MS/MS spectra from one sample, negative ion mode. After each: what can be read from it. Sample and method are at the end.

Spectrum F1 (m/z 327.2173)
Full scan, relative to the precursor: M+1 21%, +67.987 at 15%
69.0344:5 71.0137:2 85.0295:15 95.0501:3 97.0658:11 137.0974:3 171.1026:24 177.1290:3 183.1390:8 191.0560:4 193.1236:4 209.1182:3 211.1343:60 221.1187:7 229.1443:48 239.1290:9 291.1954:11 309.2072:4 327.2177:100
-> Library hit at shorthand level: FA 18:2;O3 | C18H32O5 | [M-H]-. The places of the oxygens and of any double bond are not determined. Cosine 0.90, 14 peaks. Retention time: 483 s. Collision energy 60.
Peak formulas, by exact mass: m/z 327.2177 C18H31O5- precursor | m/z 239.1290 C13H19O4- | m/z 229.1443 C12H21O4- | m/z 211.1343 C12H19O3- | m/z 209.1182 C12H17O3- | m/z 193.1236 C12H17O2- | m/z 183.1390 C11H19O2- | m/z 177.1290 C12H17O- | m/z 171.1026 C9H15O3- | m/z 137.0974 C9H13O- | m/z 97.0658 C6H9O- | m/z 85.0295 C4H5O2-

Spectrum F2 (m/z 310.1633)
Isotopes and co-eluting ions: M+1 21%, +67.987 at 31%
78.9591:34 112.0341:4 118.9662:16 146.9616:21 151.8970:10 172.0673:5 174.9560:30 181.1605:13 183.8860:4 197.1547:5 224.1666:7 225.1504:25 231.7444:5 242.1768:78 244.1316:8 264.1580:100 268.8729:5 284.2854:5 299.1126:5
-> Composition C14H25NNaO5-; not identified further. Likely class: Fatty Acyls. Another ion of the same compound would help confirm this. Retention time: 485 s. Collision energy 60.
Peak formulas, by exact mass: m/z 264.1580 C13H23NNaO3- | m/z 242.1768 C13H24NO3- | m/z 225.1504 C13H21O3- | m/z 224.1666 C13H22NO2- | m/z 197.1547 C12H21O2- | m/z 181.1605 C12H21O-

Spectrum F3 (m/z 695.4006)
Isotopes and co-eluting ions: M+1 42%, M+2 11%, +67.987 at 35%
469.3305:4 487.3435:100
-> C37H59O12-; most likely C36H58O10 as [M+HCOO]-. No structure assigned. Retention time: 486 s. Collision energy 60.
Possible structures for C36H58O10 [M+HCOO]- (probability): Pedunculoside, CC1CCC2(C(=O)OC3OC(CO)C(O)C(O)C3O)CCC3(C)C(=CCC4C5(C)CCC(O)C(C)(CO)C5CCC43C)C2C1(C)O: 19% | Rosamultin, CC1CCC2(C(=O)OC3OC(CO)C(O)C(O)C3O)CCC3(C)C(=CCC4C5(C)CC(O)C(O)C(C)(C)C5CCC43C)C2C1(C)O: 9% | other: 72%
Peak formulas, by exact mass: m/z 487.3435 C30H47O5-

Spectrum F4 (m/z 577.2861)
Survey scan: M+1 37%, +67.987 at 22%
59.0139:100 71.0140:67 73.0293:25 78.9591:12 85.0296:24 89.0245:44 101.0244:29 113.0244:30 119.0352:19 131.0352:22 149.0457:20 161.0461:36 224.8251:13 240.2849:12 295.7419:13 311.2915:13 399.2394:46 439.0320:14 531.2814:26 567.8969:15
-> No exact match. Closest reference: a known compound, CC12CCC(C(OC3OC(COC4OCC(O)(CO)C4O)C(O)C(O)C3O)C1)C(C)(C)O2 ([M+HCOO]- 509.2240), shifted by +68.0626 (+C5H8). Ion C27H45O13-, neutral C26H44O11. The formula is firmer than the structure. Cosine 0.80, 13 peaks. Retention time: 487 s. Collision energy 60.
Peak formulas, by exact mass: m/z 531.2814 C26H43O11- | m/z 399.2394 C21H35O7- | m/z 161.0461 C6H9O5- | m/z 149.0457 C5H9O5- | m/z 131.0352 C5H7O4- | m/z 119.0352 C4H7O4- | m/z 113.0244 C5H5O3- | m/z 101.0244 C4H5O3- | m/z 89.0245 C3H5O3- | m/z 85.0296 C4H5O2- | m/z 73.0293 C3H5O2- | m/z 71.0140 C3H3O2- | m/z 59.0139 C2H3O2-

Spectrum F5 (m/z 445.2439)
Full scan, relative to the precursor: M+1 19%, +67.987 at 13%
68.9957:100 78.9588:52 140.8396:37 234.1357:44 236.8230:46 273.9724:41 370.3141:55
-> Not annotated. Retention time: 488 s. Collision energy 60.

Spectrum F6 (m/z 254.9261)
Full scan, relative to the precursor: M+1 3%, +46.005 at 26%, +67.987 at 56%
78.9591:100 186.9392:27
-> Unknown. Retention time: 489 s. Collision energy 60.

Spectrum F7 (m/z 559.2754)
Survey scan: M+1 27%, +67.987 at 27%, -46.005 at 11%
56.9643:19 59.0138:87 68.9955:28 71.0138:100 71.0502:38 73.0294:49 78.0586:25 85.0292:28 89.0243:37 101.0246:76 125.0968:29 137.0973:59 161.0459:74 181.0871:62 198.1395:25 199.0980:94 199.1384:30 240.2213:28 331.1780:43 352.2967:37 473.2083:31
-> Composition C27H43O12-; not identified further. Retention time: 495 s. Collision energy 60.
Peak formulas, by exact mass: m/z 199.0980 C10H15O4- | m/z 181.0871 C10H13O3- | m/z 161.0459 C6H9O5- | m/z 137.0973 C9H13O- | m/z 125.0968 C8H13O- | m/z 101.0246 C4H5O3- | m/z 89.0243 C3H5O3- | m/z 85.0292 C4H5O2- | m/z 73.0294 C3H5O2- | m/z 71.0502 C4H7O- | m/z 71.0138 C3H3O2- | m/z 59.0138 C2H3O2-

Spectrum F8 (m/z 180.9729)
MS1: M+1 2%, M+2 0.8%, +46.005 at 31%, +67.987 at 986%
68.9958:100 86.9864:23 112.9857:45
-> Unknown. Retention time: 498 s. Collision energy 60.

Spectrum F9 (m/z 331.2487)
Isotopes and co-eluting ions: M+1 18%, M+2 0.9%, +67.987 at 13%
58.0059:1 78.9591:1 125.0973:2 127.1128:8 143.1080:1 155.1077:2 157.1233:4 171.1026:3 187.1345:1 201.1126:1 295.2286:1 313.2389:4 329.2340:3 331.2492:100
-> Composition C18H35O5-; not identified further. Likely class: Fatty Acyls. Retention time: 499 s. Collision energy 60.
Peak formulas, by exact mass: m/z 331.2492 C18H35O5- precursor | m/z 313.2389 C18H33O4- | m/z 295.2286 C18H31O3- | m/z 201.1126 C10H17O4- | m/z 187.1345 C10H19O3- | m/z 171.1026 C9H15O3- | m/z 157.1233 C9H17O2- | m/z 155.1077 C9H15O2- | m/z 143.1080 C8H15O2- | m/z 127.1128 C8H15O- | m/z 125.0973 C8H13O-

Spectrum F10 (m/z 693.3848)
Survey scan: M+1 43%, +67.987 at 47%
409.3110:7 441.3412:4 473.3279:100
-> Composition C37H57O12-; not identified further. Retention time: 501 s. Collision energy 60.
Peak formulas, by exact mass: m/z 473.3279 C29H45O5- | m/z 409.3110 C28H41O2-

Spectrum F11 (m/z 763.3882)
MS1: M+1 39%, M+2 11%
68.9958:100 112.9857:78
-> Composition C38H60NaO14-; not identified further. Another ion of the same compound would help confirm this. Retention time: 502 s. Collision energy 60.
Peak formulas, by exact mass: m/z 112.9857 C2H2NaO4- | m/z 68.9958 CH2NaO2-

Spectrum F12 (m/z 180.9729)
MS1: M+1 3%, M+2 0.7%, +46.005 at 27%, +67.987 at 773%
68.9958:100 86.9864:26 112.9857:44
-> No confident match or formula. Retention time: 507 s. Collision energy 60.

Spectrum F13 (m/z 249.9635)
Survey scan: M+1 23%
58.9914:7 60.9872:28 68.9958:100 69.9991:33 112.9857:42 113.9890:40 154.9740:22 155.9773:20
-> Unassigned. Retention time: 508 s. Collision energy 60.

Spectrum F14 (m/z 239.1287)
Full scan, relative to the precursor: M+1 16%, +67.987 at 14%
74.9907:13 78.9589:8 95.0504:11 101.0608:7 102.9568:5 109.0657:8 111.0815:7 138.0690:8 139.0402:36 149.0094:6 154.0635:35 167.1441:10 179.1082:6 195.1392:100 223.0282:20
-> C13H19O4-; most likely C13H20O4 as [M-H]-. No structure assigned. Retention time: 509 s. Collision energy 60.
Peak formulas, by exact mass: m/z 195.1392 C12H19O2- | m/z 179.1082 C11H15O2- | m/z 167.1441 C11H19O- | m/z 154.0635 C8H10O3-• | m/z 139.0402 C7H7O3- | m/z 111.0815 C7H11O- | m/z 109.0657 C7H9O- | m/z 101.0608 C5H9O2- | m/z 95.0504 C6H7O-

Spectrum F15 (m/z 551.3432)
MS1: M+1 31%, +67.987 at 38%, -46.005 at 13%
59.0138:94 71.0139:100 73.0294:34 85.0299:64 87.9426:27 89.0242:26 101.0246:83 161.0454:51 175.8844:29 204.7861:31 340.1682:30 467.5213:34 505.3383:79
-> Composition C27H51O11-; not identified further. Retention time: 512 s. Collision energy 60.
Peak formulas, by exact mass: m/z 505.3383 C26H49O9- | m/z 161.0454 C6H9O5- | m/z 101.0246 C4H5O3- | m/z 89.0242 C3H5O3- | m/z 85.0299 C4H5O2- | m/z 73.0294 C3H5O2- | m/z 71.0139 C3H3O2- | m/z 59.0138 C2H3O2-

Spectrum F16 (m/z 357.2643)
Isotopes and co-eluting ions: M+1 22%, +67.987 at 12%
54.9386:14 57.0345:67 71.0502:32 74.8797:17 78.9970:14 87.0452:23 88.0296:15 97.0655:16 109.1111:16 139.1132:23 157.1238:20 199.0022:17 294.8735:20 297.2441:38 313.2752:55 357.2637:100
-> Composition C20H37O5-; not identified further. Retention time: 516 s. Collision energy 60.
Peak formulas, by exact mass: m/z 357.2637 C20H37O5- precursor | m/z 313.2752 C19H37O3- | m/z 297.2441 C18H33O3- | m/z 157.1238 C9H17O2- | m/z 139.1132 C9H15O- | m/z 97.0655 C6H9O- | m/z 87.0452 C4H7O2- | m/z 71.0502 C4H7O- | m/z 57.0345 C3H5O-

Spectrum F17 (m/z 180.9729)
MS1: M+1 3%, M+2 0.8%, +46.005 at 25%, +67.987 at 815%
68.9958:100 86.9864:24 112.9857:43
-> Unassigned. Retention time: 516 s. Collision energy 60.

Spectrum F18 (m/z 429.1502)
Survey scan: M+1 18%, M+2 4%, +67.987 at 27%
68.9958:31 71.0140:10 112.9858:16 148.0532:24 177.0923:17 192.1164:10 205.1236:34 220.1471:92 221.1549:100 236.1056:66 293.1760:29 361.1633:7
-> No annotation. Retention time: 518 s. Collision energy 60.

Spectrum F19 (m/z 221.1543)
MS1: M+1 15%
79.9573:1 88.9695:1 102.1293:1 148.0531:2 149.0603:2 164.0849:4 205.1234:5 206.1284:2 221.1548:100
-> Composition C14H21O2-; not identified further. May be an in-source fragment. Retention time: 519 s. Collision energy 60.
Peak formulas, by exact mass: m/z 221.1548 C14H21O2- precursor | m/z 205.1234 C13H17O2- | m/z 164.0849 C10H12O2-• | m/z 149.0603 C9H9O2-

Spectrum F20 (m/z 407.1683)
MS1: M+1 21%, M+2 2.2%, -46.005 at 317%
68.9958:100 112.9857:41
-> Composition C19H26F3O6-; not identified further. Another ion of the same compound would help confirm this. Retention time: 519 s. Collision energy 60.
Peak formulas, by exact mass: m/z 112.9857 C2F3O2- | m/z 68.9958 CF3-

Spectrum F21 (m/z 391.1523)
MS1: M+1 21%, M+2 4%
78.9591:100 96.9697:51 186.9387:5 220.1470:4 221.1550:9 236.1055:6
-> Formula C17H29O8P ([M-H]-), rings plus double bonds: 4. No structure assigned. Retention time: 519 s. Collision energy 60.
Peak formulas, by exact mass: m/z 221.1550 C14H21O2- | m/z 96.9697 H2O4P- | m/z 78.9591 O3P-

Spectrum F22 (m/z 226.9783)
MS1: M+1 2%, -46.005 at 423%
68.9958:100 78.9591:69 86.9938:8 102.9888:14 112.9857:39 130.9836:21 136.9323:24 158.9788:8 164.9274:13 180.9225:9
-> No confident match or formula. Retention time: 520 s. Collision energy 60.

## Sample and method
Instrument: Thermo Q Exactive Orbitrap
Method: negative mode
Run type: pooled QC
This injection: chromatography: Reversed phase; ACQUITY UPLC BEH C18 (100 x 2.1mm,1.7um); material: Plant
Dataset: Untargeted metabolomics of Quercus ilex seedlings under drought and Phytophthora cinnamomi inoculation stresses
